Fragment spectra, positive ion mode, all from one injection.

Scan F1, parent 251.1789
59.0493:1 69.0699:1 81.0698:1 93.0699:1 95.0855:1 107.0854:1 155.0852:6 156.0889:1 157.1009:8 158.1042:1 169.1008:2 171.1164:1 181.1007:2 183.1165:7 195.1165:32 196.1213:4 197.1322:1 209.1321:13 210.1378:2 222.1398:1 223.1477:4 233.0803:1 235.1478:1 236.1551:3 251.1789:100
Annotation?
The ion is C19H23+. (p = 0.99). Retention time: 9.6 min.
Peak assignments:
  155.0852 = C12H11+ (loss of C7H12)
  157.1009 = C12H13+ (loss of C7H10)
  169.1008 = C13H13+ (loss of C6H10)
  171.1164 = C13H15+ (loss of C6H8)
  181.1007 = C14H13+ (loss of C5H10)
  183.1165 = C14H15+ (loss of C5H8)
  195.1165 = C15H15+ (loss of C4H8)
  209.1321 = C16H17+ (loss of C3H6)
  223.1477 = C17H19+ (loss of C2H4)
  251.1789 = C19H23+ precursor

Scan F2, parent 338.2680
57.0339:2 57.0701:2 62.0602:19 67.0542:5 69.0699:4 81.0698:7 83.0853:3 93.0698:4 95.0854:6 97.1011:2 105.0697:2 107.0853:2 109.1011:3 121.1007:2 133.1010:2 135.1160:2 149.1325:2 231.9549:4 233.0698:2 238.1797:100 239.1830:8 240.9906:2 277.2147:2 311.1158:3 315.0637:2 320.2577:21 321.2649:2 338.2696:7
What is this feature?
The ion is C20H36NO3+. (p = 1.00). Retention time: 10.0 min.
Peak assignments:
  62.0602 = C2H8NO+
  67.0542 = C5H7+
  69.0699 = C5H9+
  81.0698 = C6H9+
  95.0854 = C7H11+
  238.1797 = C14H24NO2+
  320.2577 = C20H34NO2+ (loss of H2O)
  338.2696 = C20H36NO3+ precursor

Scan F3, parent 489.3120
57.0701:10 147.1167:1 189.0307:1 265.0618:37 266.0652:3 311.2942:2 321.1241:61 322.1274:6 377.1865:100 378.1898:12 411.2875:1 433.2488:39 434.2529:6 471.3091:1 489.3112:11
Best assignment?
Ion C29H46O4P+, likely [M+H]+ of C29H45O4P; structure open. Class: Organic phosphoric acids and derivatives. (p = 0.96). Retention time: 9.4 min.
Peak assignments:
  57.0701 = C4H9+
  265.0618 = C13H14O4P+
  321.1241 = C17H22O4P+
  377.1865 = C21H30O4P+
  433.2488 = C25H38O4P+ (loss of C4H8)
  489.3112 = C29H46O4P+ precursor
Structure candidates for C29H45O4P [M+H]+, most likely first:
  bis(2,4-ditert-butylphenyl) methyl phosphate, COP(=O)(Oc1ccc(C(C)(C)C)cc1C(C)(C)C)Oc1ccc(C(C)(C)C)cc1C(C)(C)C: 30%
  Cc1cc(C(C)(C)C)c(OP(=O)(O)Oc2ccc(C(C)(C)C)cc2C(C)(C)C)c(C(C)(C)C)c1 (in silico): 8%
  something else: 62%

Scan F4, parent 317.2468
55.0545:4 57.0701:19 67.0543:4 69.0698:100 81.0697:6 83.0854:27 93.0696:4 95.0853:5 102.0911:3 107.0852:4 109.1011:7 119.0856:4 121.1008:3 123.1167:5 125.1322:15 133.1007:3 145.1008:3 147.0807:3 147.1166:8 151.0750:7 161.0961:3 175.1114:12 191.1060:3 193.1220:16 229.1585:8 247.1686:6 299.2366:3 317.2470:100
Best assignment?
Ion C21H33O2+, likely [M+H]+ of C21H32O2; structure open. (p = 0.86). Retention time: 9.4 min.
Peak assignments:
  57.0701 = C4H9+
  69.0698 = C5H9+
  81.0697 = C6H9+
  83.0854 = C6H11+
  93.0696 = C7H9+
  95.0853 = C7H11+
  109.1011 = C8H13+
  119.0856 = C9H11+
  123.1167 = C9H15+
  125.1322 = C9H17+
  147.1166 = C11H15+
  151.0750 = C9H11O2+
  175.1114 = C12H15O+
  193.1220 = C12H17O2+
  229.1585 = C16H21O+ (loss of C5H12O)
  247.1686 = C16H23O2+ (loss of C5H10)
  317.2470 = C21H33O2+ precursor
Structure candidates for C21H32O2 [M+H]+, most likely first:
  CC(C)C(C)C=CC(C)C1CCC2C3=CC(=O)OC3CCC21C (in silico): 13%
  something else: 87%

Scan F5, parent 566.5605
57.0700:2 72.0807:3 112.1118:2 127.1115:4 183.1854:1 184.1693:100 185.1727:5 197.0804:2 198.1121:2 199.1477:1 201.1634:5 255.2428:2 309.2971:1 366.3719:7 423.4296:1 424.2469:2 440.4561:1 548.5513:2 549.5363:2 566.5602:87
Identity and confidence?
Ion C35H72N3O2+, likely [M+H]+ of C35H71N3O2; structure open. (p = 0.88). Retention time: 9.5 min.
Peak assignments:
  127.1115 = C8H15O+
  184.1693 = C11H22NO+
  201.1634 = C15H21+
  366.3719 = C24H48NO+
  566.5602 = C35H72N3O2+ precursor
Structure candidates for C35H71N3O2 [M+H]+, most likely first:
  CCCCCCCCCCCCCCCCCCCC(=O)NCCCCNCCCNC(=O)CCCCCCC (in silico): 14%
  something else: 86%

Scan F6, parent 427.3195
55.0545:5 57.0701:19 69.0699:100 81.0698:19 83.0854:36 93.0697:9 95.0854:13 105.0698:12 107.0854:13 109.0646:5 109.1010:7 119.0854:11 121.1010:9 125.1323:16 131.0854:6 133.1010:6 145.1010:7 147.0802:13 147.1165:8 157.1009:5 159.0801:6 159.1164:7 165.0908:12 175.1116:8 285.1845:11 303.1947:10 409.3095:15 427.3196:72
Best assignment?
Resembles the [M+H]+ spectrum of Ergosterol peroxide (CC(C)C(C)C=CC(C)C1CCC2C1(C)CCC1C23C=CC2(CC(O)CCC12C)OO3, m/z 429.3363); the precursor differs by -H2. That gives C28H42O3 ([M+H]+). The link is tentative. Retention time: 9.9 min.
Peak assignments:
  55.0545 = C4H7+
  57.0701 = C4H9+
  69.0699 = C5H9+
  81.0698 = C6H9+
  83.0854 = C6H11+
  93.0697 = C7H9+
  95.0854 = C7H11+
  105.0698 = C8H9+
  107.0854 = C8H11+
  109.1010 = C8H13+
  119.0854 = C9H11+
  121.1010 = C9H13+
  131.0854 = C10H11+
  133.1010 = C10H13+
  145.1010 = C11H13+
  147.0802 = C10H11O+
  147.1165 = C11H15+
  157.1009 = C12H13+
  159.0801 = C11H11O+
  159.1164 = C12H15+
  175.1116 = C12H15O+
  409.3095 = C28H41O2+ (loss of H2O)
  427.3196 = C28H43O3+ precursor

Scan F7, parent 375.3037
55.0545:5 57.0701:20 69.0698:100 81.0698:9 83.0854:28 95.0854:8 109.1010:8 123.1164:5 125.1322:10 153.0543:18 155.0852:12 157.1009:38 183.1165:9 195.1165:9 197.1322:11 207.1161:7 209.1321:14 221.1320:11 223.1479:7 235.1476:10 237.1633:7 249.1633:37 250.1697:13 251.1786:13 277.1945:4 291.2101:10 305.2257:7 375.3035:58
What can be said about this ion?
The ion is C28H39+. (p = 1.00). Retention time: 9.6 min.
Peak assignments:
  55.0545 = C4H7+
  57.0701 = C4H9+
  69.0698 = C5H9+
  81.0698 = C6H9+
  83.0854 = C6H11+
  95.0854 = C7H11+
  109.1010 = C8H13+
  123.1164 = C9H15+
  125.1322 = C9H17+
  155.0852 = C12H11+
  157.1009 = C12H13+
  183.1165 = C14H15+
  195.1165 = C15H15+
  197.1322 = C15H17+
  207.1161 = C16H15+
  209.1321 = C16H17+
  221.1320 = C17H17+
  223.1479 = C17H19+
  235.1476 = C18H19+
  237.1633 = C18H21+
  249.1633 = C19H21+
  251.1786 = C19H23+
  277.1945 = C21H25+ (loss of C7H14)
  291.2101 = C22H27+ (loss of C6H12)
  305.2257 = C23H29+ (loss of C5H10)
  375.3035 = C28H39+ precursor

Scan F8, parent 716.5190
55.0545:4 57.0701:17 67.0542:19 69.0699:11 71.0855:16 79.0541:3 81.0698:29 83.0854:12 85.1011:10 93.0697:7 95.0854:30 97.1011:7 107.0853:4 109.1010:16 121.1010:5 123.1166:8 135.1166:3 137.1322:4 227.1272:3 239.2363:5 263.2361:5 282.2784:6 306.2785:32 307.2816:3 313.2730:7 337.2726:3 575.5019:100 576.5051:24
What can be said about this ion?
[M+H]+ of PE 34:2, C39H74NO8P (rule-based lipid annotation). Sum composition; the individual chains are not resolved. Retention time: 9.6 min.
Peak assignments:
  55.0545 = C4H7+
  57.0701 = C4H9+
  67.0542 = C5H7+
  69.0699 = C5H9+
  71.0855 = C5H11+
  81.0698 = C6H9+
  83.0854 = C6H11+
  85.1011 = C6H13+
  93.0697 = C7H9+
  95.0854 = C7H11+
  97.1011 = C7H13+
  107.0853 = C8H11+
  109.1010 = C8H13+
  121.1010 = C9H13+
  123.1166 = C9H15+
  239.2363 = C16H31O+
  263.2361 = C18H31O+
  282.2784 = C18H36NO+
  306.2785 = C20H36NO+
  313.2730 = C19H37O3+
  575.5019 = C37H67O4+

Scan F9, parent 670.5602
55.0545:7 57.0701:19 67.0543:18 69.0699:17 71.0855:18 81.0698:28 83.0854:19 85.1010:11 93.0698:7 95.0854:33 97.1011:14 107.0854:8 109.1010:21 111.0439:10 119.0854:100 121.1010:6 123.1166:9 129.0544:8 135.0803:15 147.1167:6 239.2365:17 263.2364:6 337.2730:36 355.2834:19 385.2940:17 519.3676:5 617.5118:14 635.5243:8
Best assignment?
The ion is C39H76NO7+. (p = 0.99). Retention time: 9.8 min.
Peak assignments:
  55.0545 = C4H7+
  57.0701 = C4H9+
  67.0543 = C5H7+
  69.0699 = C5H9+
  71.0855 = C5H11+
  81.0698 = C6H9+
  83.0854 = C6H11+
  85.1010 = C6H13+
  93.0698 = C7H9+
  95.0854 = C7H11+
  97.1011 = C7H13+
  107.0854 = C8H11+
  109.1010 = C8H13+
  111.0439 = C6H7O2+
  119.0854 = C9H11+
  121.1010 = C9H13+
  123.1166 = C9H15+
  129.0544 = C6H9O3+
  135.0803 = C9H11O+
  147.1167 = C11H15+
  239.2365 = C16H31O+
  263.2364 = C18H31O+
  337.2730 = C21H37O3+
  355.2834 = C21H39O4+
  385.2940 = C22H41O5+
  617.5118 = C39H69O5+ (loss of 2 H2O + NH3)
  635.5243 = C39H71O6+ (loss of H2O + NH3)

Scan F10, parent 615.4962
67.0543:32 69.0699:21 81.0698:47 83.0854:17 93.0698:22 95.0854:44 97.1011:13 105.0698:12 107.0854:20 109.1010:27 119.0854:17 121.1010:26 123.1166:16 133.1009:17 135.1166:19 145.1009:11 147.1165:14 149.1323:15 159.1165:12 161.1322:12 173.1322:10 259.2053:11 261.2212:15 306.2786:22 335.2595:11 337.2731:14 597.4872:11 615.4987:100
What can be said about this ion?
The ion is C39H67O5+. Class: Glycerolipids. (p = 0.99). Retention time: 9.4 min.
Peak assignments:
  67.0543 = C5H7+
  69.0699 = C5H9+
  81.0698 = C6H9+
  83.0854 = C6H11+
  93.0698 = C7H9+
  95.0854 = C7H11+
  97.1011 = C7H13+
  105.0698 = C8H9+
  107.0854 = C8H11+
  109.1010 = C8H13+
  119.0854 = C9H11+
  121.1010 = C9H13+
  123.1166 = C9H15+
  133.1009 = C10H13+
  135.1166 = C10H15+
  145.1009 = C11H13+
  147.1165 = C11H15+
  149.1323 = C11H17+
  159.1165 = C12H15+
  161.1322 = C12H17+
  173.1322 = C13H17+
  259.2053 = C18H27O+
  261.2212 = C18H29O+
  337.2731 = C21H37O3+
  597.4872 = C39H65O4+ (loss of H2O)
  615.4987 = C39H67O5+ precursor

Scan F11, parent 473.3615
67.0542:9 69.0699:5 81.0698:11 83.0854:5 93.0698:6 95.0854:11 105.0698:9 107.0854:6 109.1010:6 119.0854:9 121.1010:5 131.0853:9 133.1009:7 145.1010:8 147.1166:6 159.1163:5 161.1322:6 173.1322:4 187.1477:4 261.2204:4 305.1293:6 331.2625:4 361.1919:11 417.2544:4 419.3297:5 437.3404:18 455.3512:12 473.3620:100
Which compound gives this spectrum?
The ion is C30H49O4+. (p = 1.00). Retention time: 9.3 min.
Peak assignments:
  67.0542 = C5H7+
  69.0699 = C5H9+
  81.0698 = C6H9+
  83.0854 = C6H11+
  93.0698 = C7H9+
  95.0854 = C7H11+
  105.0698 = C8H9+
  107.0854 = C8H11+
  109.1010 = C8H13+
  119.0854 = C9H11+
  121.1010 = C9H13+
  131.0853 = C10H11+
  133.1009 = C10H13+
  145.1010 = C11H13+
  147.1166 = C11H15+
  159.1163 = C12H15+
  161.1322 = C12H17+
  173.1322 = C13H17+
  187.1477 = C14H19+
  261.2204 = C18H29O+
  331.2625 = C22H35O2+
  419.3297 = C30H43O+ (loss of 3 H2O)
  437.3404 = C30H45O2+ (loss of 2 H2O)
  455.3512 = C30H47O3+ (loss of H2O)
  473.3620 = C30H49O4+ precursor

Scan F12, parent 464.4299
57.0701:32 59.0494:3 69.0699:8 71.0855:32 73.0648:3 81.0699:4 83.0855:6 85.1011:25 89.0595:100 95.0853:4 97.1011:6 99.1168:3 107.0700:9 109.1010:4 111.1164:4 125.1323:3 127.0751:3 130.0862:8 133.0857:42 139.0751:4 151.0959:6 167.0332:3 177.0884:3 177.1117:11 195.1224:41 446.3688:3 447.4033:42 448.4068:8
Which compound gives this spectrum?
Ion C26H58NO5+, likely [M+NH4]+ of C26H54O5; structure open. (p = 0.99). Retention time: 9.5 min.
Peak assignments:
  57.0701 = C4H9+
  69.0699 = C5H9+
  71.0855 = C5H11+
  81.0699 = C6H9+
  83.0855 = C6H11+
  85.1011 = C6H13+
  97.1011 = C7H13+
  107.0700 = C4H11O3+
  111.1164 = C8H15+
  151.0959 = C6H15O4+
  195.1224 = C8H19O5+
  447.4033 = C26H55O5+ (loss of NH3)
Structure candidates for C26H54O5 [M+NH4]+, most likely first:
  2-[2-[2-(2-octadecoxyethoxy)ethoxy]ethoxy]ethanol, CCCCCCCCCCCCCCCCCCOCCOCCOCCOCCO: 46%
  something else: 54%

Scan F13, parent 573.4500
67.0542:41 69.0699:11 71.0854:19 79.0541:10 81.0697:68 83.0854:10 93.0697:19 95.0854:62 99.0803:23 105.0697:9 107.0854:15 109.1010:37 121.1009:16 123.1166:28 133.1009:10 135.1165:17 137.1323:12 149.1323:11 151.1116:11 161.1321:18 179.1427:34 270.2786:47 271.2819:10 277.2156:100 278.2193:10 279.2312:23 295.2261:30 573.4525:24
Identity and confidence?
Ion formula probably C36H61O5+. (p = 0.55). Retention time: 9.4 min.
Peak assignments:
  67.0542 = C5H7+
  69.0699 = C5H9+
  71.0854 = C5H11+
  79.0541 = C6H7+
  81.0697 = C6H9+
  83.0854 = C6H11+
  93.0697 = C7H9+
  95.0854 = C7H11+
  99.0803 = C6H11O+
  105.0697 = C8H9+
  107.0854 = C8H11+
  109.1010 = C8H13+
  121.1009 = C9H13+
  123.1166 = C9H15+
  133.1009 = C10H13+
  135.1165 = C10H15+
  137.1323 = C10H17+
  149.1323 = C11H17+
  151.1116 = C10H15O+
  161.1321 = C12H17+
  179.1427 = C12H19O+
  277.2156 = C18H29O2+
  279.2312 = C18H31O2+
  295.2261 = C18H31O3+
  573.4525 = C36H61O5+ precursor

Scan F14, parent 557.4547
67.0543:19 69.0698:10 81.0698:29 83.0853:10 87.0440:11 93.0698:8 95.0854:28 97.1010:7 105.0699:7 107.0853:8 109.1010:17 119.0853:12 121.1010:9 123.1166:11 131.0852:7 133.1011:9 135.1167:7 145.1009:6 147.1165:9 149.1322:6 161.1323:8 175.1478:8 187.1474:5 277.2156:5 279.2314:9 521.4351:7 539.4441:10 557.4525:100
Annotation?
The ion is C36H61O4+. Class: Fatty Acyls. (p = 1.00). Retention time: 9.4 min.
Peak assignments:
  67.0543 = C5H7+
  69.0698 = C5H9+
  81.0698 = C6H9+
  83.0853 = C6H11+
  87.0440 = C4H7O2+
  93.0698 = C7H9+
  95.0854 = C7H11+
  97.1010 = C7H13+
  105.0699 = C8H9+
  107.0853 = C8H11+
  109.1010 = C8H13+
  119.0853 = C9H11+
  121.1010 = C9H13+
  123.1166 = C9H15+
  131.0852 = C10H11+
  133.1011 = C10H13+
  135.1167 = C10H15+
  145.1009 = C11H13+
  147.1165 = C11H15+
  149.1322 = C11H17+
  161.1323 = C12H17+
  175.1478 = C13H19+
  187.1474 = C14H19+
  277.2156 = C18H29O2+
  279.2314 = C18H31O2+
  521.4351 = C36H57O2+ (loss of 2 H2O)
  539.4441 = C36H59O3+ (loss of H2O)
  557.4525 = C36H61O4+ precursor

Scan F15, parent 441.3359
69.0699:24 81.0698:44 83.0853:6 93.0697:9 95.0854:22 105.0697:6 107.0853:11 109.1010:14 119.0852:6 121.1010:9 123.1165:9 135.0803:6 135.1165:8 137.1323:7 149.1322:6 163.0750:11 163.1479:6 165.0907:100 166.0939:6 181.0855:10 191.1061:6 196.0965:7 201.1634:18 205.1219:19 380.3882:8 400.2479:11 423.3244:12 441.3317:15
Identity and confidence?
The ion is C29H45O3+. Class: Prenol lipids. (p = 1.00). Retention time: 9.4 min.
Peak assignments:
  69.0699 = C5H9+
  81.0698 = C6H9+
  83.0853 = C6H11+
  93.0697 = C7H9+
  95.0854 = C7H11+
  105.0697 = C8H9+
  107.0853 = C8H11+
  109.1010 = C8H13+
  119.0852 = C9H11+
  121.1010 = C9H13+
  123.1165 = C9H15+
  135.0803 = C9H11O+
  135.1165 = C10H15+
  137.1323 = C10H17+
  149.1322 = C11H17+
  163.0750 = C10H11O2+
  163.1479 = C12H19+
  165.0907 = C10H13O2+
  181.0855 = C10H13O3+
  191.1061 = C12H15O2+
  201.1634 = C15H21+
  205.1219 = C13H17O2+
  423.3244 = C29H43O2+ (loss of H2O)
  441.3317 = C29H45O3+ precursor

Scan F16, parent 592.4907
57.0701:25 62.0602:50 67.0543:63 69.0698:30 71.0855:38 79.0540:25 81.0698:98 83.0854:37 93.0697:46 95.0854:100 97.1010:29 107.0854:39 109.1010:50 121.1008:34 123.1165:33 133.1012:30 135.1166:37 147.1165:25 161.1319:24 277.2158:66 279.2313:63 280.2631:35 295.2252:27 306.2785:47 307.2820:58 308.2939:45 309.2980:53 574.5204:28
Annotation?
The ion is C36H66NO5+. (p = 0.96). Retention time: 9.9 min.
Peak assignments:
  57.0701 = C4H9+
  67.0543 = C5H7+
  69.0698 = C5H9+
  71.0855 = C5H11+
  79.0540 = C6H7+
  81.0698 = C6H9+
  83.0854 = C6H11+
  93.0697 = C7H9+
  95.0854 = C7H11+
  97.1010 = C7H13+
  107.0854 = C8H11+
  109.1010 = C8H13+
  121.1008 = C9H13+
  123.1165 = C9H15+
  133.1012 = C10H13+
  135.1166 = C10H15+
  147.1165 = C11H15+
  161.1319 = C12H17+
  277.2158 = C18H29O2+
  279.2313 = C18H31O2+
  280.2631 = C18H34NO+
  306.2785 = C20H36NO+
  308.2939 = C20H38NO+

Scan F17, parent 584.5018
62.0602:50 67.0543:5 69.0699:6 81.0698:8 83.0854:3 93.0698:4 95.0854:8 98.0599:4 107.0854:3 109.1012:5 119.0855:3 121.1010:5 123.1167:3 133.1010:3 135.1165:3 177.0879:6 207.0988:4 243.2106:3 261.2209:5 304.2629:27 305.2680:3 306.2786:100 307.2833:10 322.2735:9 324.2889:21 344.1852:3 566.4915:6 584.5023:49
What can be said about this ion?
Ion C38H66NO3+, likely [M+H]+ of C38H65NO3; structure open. (p = 0.71). Retention time: 9.6 min.
Peak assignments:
  62.0602 = C2H8NO+
  67.0543 = C5H7+
  69.0699 = C5H9+
  81.0698 = C6H9+
  93.0698 = C7H9+
  95.0854 = C7H11+
  109.1012 = C8H13+
  121.1010 = C9H13+
  261.2209 = C18H29O+
  304.2629 = C20H34NO+
  306.2786 = C20H36NO+
  322.2735 = C20H36NO2+
  324.2889 = C20H38NO2+
  566.4915 = C38H64NO2+ (loss of H2O)
  584.5023 = C38H66NO3+ precursor
Structure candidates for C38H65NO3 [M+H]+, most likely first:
  CCC=CCC=CCC=CCCCCCCCC(=O)OCCNC(=O)CCCCCCCC=CCC=CCCCCC (in silico): 10%
  CCC=CCC=CCC=CCCCCCCCC(=O)N(CCO)C(=O)CCCCCCCC=CCC=CCCCCC (in silico): 5%
  something else: 85%

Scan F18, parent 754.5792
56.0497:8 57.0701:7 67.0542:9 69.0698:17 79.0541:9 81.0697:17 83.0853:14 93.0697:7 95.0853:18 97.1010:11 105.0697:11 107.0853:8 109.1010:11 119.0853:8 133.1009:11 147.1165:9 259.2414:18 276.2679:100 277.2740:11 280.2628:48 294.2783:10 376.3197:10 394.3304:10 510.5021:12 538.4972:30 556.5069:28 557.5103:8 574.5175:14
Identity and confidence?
Ion C43H80NO9+, likely [M+H]+ of C43H79NO9; structure open. (p = 0.91). Retention time: 9.9 min.
Peak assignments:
  56.0497 = C3H6N+
  57.0701 = C4H9+
  67.0542 = C5H7+
  69.0698 = C5H9+
  79.0541 = C6H7+
  81.0697 = C6H9+
  83.0853 = C6H11+
  93.0697 = C7H9+
  95.0853 = C7H11+
  97.1010 = C7H13+
  105.0697 = C8H9+
  107.0853 = C8H11+
  109.1010 = C8H13+
  119.0853 = C9H11+
  133.1009 = C10H13+
  147.1165 = C11H15+
  259.2414 = C19H31+
  276.2679 = C19H34N+
  280.2628 = C18H34NO+
  294.2783 = C19H36NO+
  376.3197 = C24H42NO2+
  394.3304 = C24H44NO3+
  510.5021 = C36H64N+
  556.5069 = C37H66NO2+
  574.5175 = C37H68NO3+

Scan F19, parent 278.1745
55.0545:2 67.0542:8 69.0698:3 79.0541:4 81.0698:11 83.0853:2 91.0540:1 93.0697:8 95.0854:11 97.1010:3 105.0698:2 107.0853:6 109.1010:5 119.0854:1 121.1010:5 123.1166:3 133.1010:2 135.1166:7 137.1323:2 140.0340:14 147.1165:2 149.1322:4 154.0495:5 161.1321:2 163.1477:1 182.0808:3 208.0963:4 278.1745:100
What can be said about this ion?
Ion C16H24NO3+, likely [M+H]+ of C16H23NO3; structure open. (p = 0.97). Retention time: 9.6 min.
Peak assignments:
  55.0545 = C4H7+
  67.0542 = C5H7+
  69.0698 = C5H9+
  79.0541 = C6H7+
  81.0698 = C6H9+
  83.0853 = C6H11+
  91.0540 = C7H7+
  93.0697 = C7H9+
  95.0854 = C7H11+
  97.1010 = C7H13+
  105.0698 = C8H9+
  107.0853 = C8H11+
  109.1010 = C8H13+
  119.0854 = C9H11+
  121.1010 = C9H13+
  123.1166 = C9H15+
  133.1010 = C10H13+
  135.1166 = C10H15+
  137.1323 = C10H17+
  140.0340 = C6H6NO3+
  147.1165 = C11H15+
  149.1322 = C11H17+
  154.0495 = C7H8NO3+
  161.1321 = C12H17+
  163.1477 = C12H19+
  182.0808 = C9H12NO3+ (loss of C7H12)
  208.0963 = C11H14NO3+ (loss of C5H10)
  278.1745 = C16H24NO3+ precursor
Structure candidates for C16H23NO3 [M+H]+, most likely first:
  Cordypyridone B, C=CC1(C)CC(C)CC(C)C1c1c(O)ccn(O)c1=O: 18%
  CC1CC(C)C2c3c(ccn(O)c3=O)OC(C)C2(C)C1: 8%
  Asperpyridone A, COn1ccc2c(c1=O)C1C(C)CC(C)CC1C(C)O2: 4%
  Hypocrellutin A, CC1CC(C)C2c3c(ccn(O)c3=O)OC(C)(C1)C2C: 4%
  Methyl pyridoxatin, C=CC1CC(C)CC(C)C1c1c(O)ccn(OC)c1=O: 3%
  something else: 63%

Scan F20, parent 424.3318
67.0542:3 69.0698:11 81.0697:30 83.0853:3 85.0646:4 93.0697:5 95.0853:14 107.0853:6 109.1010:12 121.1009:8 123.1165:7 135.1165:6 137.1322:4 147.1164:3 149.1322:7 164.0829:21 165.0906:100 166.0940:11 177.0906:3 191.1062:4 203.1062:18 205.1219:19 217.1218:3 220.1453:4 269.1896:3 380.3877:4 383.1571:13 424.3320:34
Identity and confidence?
Level 4: C29H44O2+. Retention time: 9.6 min.
Peak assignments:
  69.0698 = C5H9+
  81.0697 = C6H9+
  93.0697 = C7H9+
  95.0853 = C7H11+
  107.0853 = C8H11+
  109.1010 = C8H13+
  121.1009 = C9H13+
  123.1165 = C9H15+
  135.1165 = C10H15+
  137.1322 = C10H17+
  149.1322 = C11H17+
  164.0829 = C10H12O2+•
  165.0906 = C10H13O2+
  203.1062 = C13H15O2+
  205.1219 = C13H17O2+
  424.3320 = C29H44O2+ precursor

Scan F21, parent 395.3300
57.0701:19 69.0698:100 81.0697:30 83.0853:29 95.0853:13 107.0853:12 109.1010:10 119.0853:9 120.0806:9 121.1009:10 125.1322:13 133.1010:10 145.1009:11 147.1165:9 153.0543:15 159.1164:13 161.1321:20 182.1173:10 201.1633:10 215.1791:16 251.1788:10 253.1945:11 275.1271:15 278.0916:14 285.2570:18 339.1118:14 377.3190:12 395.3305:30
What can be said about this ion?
The ion is C28H43O+. (p = 1.00). Retention time: 9.5 min.
Peak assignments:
  57.0701 = C4H9+
  69.0698 = C5H9+
  81.0697 = C6H9+
  83.0853 = C6H11+
  95.0853 = C7H11+
  107.0853 = C8H11+
  109.1010 = C8H13+
  119.0853 = C9H11+
  121.1009 = C9H13+
  125.1322 = C9H17+
  133.1010 = C10H13+
  145.1009 = C11H13+
  147.1165 = C11H15+
  159.1164 = C12H15+
  161.1321 = C12H17+
  201.1633 = C15H21+
  215.1791 = C16H23+
  251.1788 = C19H23+
  253.1945 = C19H25+
  285.2570 = C21H33+
  377.3190 = C28H41+ (loss of H2O)
  395.3305 = C28H43O+ precursor

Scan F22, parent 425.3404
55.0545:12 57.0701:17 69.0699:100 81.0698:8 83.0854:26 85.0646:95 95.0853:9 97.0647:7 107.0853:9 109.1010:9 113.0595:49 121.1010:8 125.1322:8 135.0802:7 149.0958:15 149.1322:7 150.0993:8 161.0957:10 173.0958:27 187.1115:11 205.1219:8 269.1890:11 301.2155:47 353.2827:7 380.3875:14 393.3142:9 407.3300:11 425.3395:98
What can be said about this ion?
Ion C29H45O2+, likely [M+H]+ of C29H44O2; structure open. (p = 0.81). Retention time: 9.9 min.
Peak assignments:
  55.0545 = C4H7+
  57.0701 = C4H9+
  69.0699 = C5H9+
  81.0698 = C6H9+
  83.0854 = C6H11+
  85.0646 = C5H9O+
  95.0853 = C7H11+
  97.0647 = C6H9O+
  107.0853 = C8H11+
  109.1010 = C8H13+
  113.0595 = C6H9O2+
  121.1010 = C9H13+
  125.1322 = C9H17+
  135.0802 = C9H11O+
  149.0958 = C10H13O+
  149.1322 = C11H17+
  161.0957 = C11H13O+
  173.0958 = C12H13O+
  187.1115 = C13H15O+
  205.1219 = C13H17O2+
  269.1890 = C19H25O+
  301.2155 = C20H29O2+
  353.2827 = C25H37O+ (loss of C4H8O)
  393.3142 = C28H41O+ (loss of CH4O)
  407.3300 = C29H43O+ (loss of H2O)
  425.3395 = C29H45O2+ precursor

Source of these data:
Study organism: Alternaria
MS platform: Q Exactive
Run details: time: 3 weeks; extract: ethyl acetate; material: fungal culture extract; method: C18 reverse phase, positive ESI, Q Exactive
Study: Chemical and Genetic Fungal Diversity
